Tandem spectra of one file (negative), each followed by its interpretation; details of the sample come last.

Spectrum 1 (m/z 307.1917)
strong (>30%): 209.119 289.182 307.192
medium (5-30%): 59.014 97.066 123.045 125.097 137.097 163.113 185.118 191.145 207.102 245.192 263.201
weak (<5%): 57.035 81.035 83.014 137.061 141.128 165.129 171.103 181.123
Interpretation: Composition C18H27O4-; not identified further. Energy setting: 27.5.

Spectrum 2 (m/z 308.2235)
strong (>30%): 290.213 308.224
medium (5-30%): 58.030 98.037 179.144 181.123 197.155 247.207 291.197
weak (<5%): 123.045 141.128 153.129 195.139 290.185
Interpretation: Likely formula C18H31NO3 ([M-H]-, ion C18H30NO3-). Energy setting: 27.5.

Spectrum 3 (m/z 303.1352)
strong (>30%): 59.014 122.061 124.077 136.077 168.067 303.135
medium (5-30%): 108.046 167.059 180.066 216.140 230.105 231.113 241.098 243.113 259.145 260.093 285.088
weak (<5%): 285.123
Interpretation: Likely formula C16H20N2O4 ([M-H]-, ion C16H19N2O4-). Energy setting: 27.5.

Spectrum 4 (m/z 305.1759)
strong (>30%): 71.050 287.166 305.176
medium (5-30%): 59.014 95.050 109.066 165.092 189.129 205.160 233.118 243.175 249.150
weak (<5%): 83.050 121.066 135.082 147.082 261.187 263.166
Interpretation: Likely formula C18H26O4 ([M-H]-, ion C18H25O4-). Energy setting: 27.5.
Candidates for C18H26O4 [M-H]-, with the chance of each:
  CCC(O)C=CC1C(=O)C=CC1CC=CCCCCC(=O)O: 9%
  CCC(=O)C=CC1=C(CCCCCCCC(=O)O)C(=O)CC1 (in silico): 5%
  something else: 86%

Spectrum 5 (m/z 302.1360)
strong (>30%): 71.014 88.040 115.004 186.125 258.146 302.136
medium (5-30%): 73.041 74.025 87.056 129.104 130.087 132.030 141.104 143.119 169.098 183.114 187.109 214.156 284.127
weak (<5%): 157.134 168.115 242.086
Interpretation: Composition C12H20N3O6-; not identified further. Energy setting: 27.5.

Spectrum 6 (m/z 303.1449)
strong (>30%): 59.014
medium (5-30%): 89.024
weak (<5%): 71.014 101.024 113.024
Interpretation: Likely formula C14H24O7 ([M-H]-, ion C14H23O7-). Likely class: Fatty Acyls. Energy setting: 27.5.
Candidates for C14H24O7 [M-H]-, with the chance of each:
  CCC=CCCOC1OC(COC(C)=O)C(O)C(O)C1O (in silico): 15%
  something else: 85%

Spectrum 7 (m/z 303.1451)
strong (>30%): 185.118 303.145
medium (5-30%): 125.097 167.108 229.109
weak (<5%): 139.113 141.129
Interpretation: Likely formula C14H24O7 ([M-H]-, ion C14H23O7-). Energy setting: 27.5.

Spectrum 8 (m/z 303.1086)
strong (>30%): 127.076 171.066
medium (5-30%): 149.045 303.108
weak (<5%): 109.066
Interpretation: Composition C13H19O8-; not identified further. Energy setting: 27.5.

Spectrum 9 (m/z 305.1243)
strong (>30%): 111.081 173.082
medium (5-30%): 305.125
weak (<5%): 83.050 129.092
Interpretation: Composition C13H21O8-; not identified further. Energy setting: 27.5.

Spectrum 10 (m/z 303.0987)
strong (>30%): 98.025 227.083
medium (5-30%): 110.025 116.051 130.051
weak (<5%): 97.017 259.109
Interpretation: Likely formula C15H16N2O5 ([M-H]-, ion C15H15N2O5-). Energy setting: 27.5.
Candidates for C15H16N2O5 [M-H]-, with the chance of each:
  COC(=O)C(Cc1c[nH]c2ccccc12)NC(=O)CC(=O)O (in silico): 13%
  something else: 87%

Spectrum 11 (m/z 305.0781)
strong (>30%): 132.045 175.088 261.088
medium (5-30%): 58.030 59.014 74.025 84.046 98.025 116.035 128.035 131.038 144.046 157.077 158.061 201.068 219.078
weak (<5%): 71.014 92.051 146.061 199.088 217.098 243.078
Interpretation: Likely formula C14H14N2O6 ([M-H]-, ion C14H13N2O6-). Energy setting: 27.5.

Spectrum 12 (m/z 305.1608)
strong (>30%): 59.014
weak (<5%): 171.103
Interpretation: Likely formula C14H26O7 ([M-H]-, ion C14H25O7-). Energy setting: 27.5.

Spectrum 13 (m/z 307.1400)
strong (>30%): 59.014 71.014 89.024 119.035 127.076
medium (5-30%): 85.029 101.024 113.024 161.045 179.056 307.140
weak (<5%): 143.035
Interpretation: Likely formula C13H24O8 ([M-H]-, ion C13H23O8-). Likely class: Fatty Acyls. Energy setting: 27.5.

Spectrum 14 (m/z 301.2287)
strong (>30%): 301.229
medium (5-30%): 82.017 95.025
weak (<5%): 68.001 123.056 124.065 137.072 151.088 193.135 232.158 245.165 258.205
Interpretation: Best formula C19H30N2O as [M-H]-; not identified further. Energy setting: 27.5.

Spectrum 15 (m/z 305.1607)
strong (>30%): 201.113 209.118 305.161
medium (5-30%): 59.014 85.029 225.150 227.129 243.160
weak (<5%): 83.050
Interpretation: Composition C14H25O7-; not identified further. Energy setting: 27.5.

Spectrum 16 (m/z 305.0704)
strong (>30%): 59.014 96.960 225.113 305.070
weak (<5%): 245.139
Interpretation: Likely formula C12H18O7S ([M-H]-, ion C12H17O7S-). Energy setting: 27.5.
Candidates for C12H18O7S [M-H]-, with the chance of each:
  Sulfo jasmonate, O=C(O)CC1CCC(=O)C1CC=CCCOS(=O)(=O)O: 30%
  CC(C=CCC1C(=O)CCC1CC(=O)O)OS(=O)(=O)O: 7%
  something else: 63%

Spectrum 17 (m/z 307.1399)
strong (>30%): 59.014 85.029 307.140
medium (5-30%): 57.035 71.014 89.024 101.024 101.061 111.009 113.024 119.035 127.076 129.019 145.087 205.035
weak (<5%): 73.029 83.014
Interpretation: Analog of 2-methylidene-4-[(2R,3R,4S,5S,6R)-3,4,5-trihydroxy-6-(hydroxymethyl)oxan-2-yl]oxybutanoic acid (C=C(CCOC1OC(CO)C(O)C(O)C1O)C(=O)O); mass difference +30.0470, +C2H6. So [M-H]- of C13H24O8. The formula is firmer than the structure. Energy setting: 27.5.

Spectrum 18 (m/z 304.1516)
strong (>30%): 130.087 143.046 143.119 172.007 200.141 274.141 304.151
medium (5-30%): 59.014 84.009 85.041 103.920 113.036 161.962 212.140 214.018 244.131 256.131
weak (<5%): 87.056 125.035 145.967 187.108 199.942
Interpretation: Best ion formula, uncertain: C12H22N3O6-. Energy setting: 27.5.

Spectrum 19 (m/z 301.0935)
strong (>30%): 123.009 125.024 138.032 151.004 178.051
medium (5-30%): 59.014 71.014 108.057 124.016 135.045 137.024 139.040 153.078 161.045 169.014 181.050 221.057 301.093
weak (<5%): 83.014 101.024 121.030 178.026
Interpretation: Likely formula C13H18O8 ([M-H]-, ion C13H17O8-). Likely class: Organooxygen compounds. Energy setting: 27.5.
Candidates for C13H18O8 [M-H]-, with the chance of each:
  Tachioside, COc1cc(OC2OC(CO)C(O)C(O)C2O)ccc1O: 18%
  Methoxybenzenediol + O-Hex, COc1cc(O)ccc1OC1OC(CO)C(O)C(O)C1O: 5%
  something else: 77%

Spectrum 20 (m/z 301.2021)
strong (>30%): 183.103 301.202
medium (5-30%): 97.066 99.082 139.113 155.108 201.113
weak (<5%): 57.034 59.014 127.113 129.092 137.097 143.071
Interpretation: Composition C16H29O5-; not identified further. Likely class: Fatty Acyls. Energy setting: 27.5.

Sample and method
Study organism: Astragalus membranaceus
Acquired on: Q Exactive
Project: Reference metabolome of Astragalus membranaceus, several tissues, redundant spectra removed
